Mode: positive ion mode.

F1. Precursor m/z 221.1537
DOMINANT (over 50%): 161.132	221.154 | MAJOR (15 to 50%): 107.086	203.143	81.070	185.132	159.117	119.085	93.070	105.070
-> Ion C14H21O2+, likely [M+H]+ of C14H20O2; structure open. Confidence 0.86. Retention time: 5.1 min.
Peak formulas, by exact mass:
221.154 C14H21O2+ precursor
203.143 C14H19O+
185.132 C14H17+
161.132 C12H17+
159.117 C12H15+
119.085 C9H11+
107.086 C8H11+
105.070 C8H9+
93.070 C7H9+
81.070 C6H9+

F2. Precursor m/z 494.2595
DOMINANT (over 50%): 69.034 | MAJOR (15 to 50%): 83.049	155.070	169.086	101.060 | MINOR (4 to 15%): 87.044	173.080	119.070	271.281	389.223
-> Ion C22H40NO11+, likely [M+NH4]+ of C22H36O11; structure open. Class: Carboxylic acids and derivatives. Confidence 0.97. Retention time: 5.2 min.
Peak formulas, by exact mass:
173.080 C8H13O4+
169.086 C9H13O3+
155.070 C8H11O3+
119.070 C5H11O3+
101.060 C5H9O2+
87.044 C4H7O2+
83.049 C5H7O+
69.034 C4H5O+

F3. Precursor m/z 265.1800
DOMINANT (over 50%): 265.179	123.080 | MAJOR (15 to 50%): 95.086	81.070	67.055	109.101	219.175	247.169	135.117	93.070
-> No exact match. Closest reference: FA 18:3;O2 ([M+H-H2O]+ 293.2111), shifted by -28.0313 (-C2H4). That gives C16H25O3+. The scaffold is a hypothesis. Retention time: 5.2 min.
Peak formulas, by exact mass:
265.179 C16H25O3+ precursor
247.169 C16H23O2+
135.117 C10H15+
123.080 C8H11O+
109.101 C8H13+
95.086 C7H11+
93.070 C7H9+
81.070 C6H9+
67.055 C5H7+

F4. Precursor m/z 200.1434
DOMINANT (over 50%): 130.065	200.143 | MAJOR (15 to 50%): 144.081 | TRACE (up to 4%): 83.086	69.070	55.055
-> The ion is C14H18N+. Class: Indoles and derivatives. Confidence 0.98. Retention time: 5.2 min.
Candidates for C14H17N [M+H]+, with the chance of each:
47% 3-(4-methylpent-3-enyl)-1H-indole, CC(C)=CCCc1c[nH]c2ccccc12
7% 3,3-dimethyl-1,2,4,9-tetrahydrocarbazole, CC1(C)CCc2[nH]c3ccccc3c2C1
6% 1-propan-2-yl-1,2,3,4-tetrahydrocyclopenta[b]indole, CC(C)C1CCc2[nH]c3ccccc3c21
3% 1,1-dimethyl-2,3,4,9-tetrahydrocarbazole, CC1(C)CCCc2c1[nH]c1ccccc21
37% none of these
Peak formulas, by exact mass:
200.143 C14H18N+ precursor
144.081 C10H10N+
130.065 C9H8N+

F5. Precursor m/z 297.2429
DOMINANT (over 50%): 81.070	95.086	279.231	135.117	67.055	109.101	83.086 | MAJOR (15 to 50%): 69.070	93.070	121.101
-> The ion is C18H33O3+. Confidence 1.00. Retention time: 5.2 min.
Peak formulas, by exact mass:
279.231 C18H31O2+
135.117 C10H15+
121.101 C9H13+
109.101 C8H13+
95.086 C7H11+
93.070 C7H9+
83.086 C6H11+
81.070 C6H9+
69.070 C5H9+
67.055 C5H7+

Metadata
Source given for the study: environmental samples
MS platform: Q Exactive
Study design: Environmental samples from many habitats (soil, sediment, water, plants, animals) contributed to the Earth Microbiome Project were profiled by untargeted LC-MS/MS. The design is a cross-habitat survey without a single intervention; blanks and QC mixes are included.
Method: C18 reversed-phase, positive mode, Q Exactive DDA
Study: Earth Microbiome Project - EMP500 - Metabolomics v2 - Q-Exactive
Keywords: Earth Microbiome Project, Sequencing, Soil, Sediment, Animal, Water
